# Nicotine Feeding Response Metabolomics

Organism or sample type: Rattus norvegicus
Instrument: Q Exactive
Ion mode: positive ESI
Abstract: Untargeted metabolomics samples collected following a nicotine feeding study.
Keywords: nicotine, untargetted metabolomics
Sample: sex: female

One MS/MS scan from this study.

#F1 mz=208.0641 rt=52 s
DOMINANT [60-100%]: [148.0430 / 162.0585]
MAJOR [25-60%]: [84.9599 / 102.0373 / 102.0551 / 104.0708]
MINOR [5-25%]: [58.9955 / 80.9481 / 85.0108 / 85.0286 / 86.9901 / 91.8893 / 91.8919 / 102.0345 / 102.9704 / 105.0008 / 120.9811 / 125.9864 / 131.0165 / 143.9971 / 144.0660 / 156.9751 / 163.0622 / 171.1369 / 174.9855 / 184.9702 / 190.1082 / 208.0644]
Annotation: Ion C7H14NO4S+, likely [M+H]+ of C7H13NO4S; structure open. Class: Carboxylic acids and derivatives.
Fragment ions: 208.0644 = C7H14NO4S+ (precursor) | 162.0585 = C6H12NO2S+ loss of CH2O2 | 148.0430 = C5H10NO2S+ loss of C2H4O2 | 144.0660 = C6H10NO3+ loss of CH4OS | 131.0165 = C5H7O2S+ loss of C2H7NO2 | 125.9864 = CH4NO4S+ loss of C6H10 | 105.0008 = C3H5O2S+ loss of C4H9NO2 | 104.0708 = C4H10NO2+ loss of C3H4O2S | 102.0551 = C4H8NO2+ loss of C3H6O2S | 102.0373 = C4H8NS+ loss of C3H6O4 | 102.0345 = C7H4N+ loss of H10O4S | 86.9901 = C3H3OS+ loss of C4H11NO3 | 85.0286 = C4H5O2+ loss of C3H9NO2S | 85.0108 = C4H5S+ loss of C3H9NO4 | 58.9955 = C2H3S+ loss of C5H11NO4
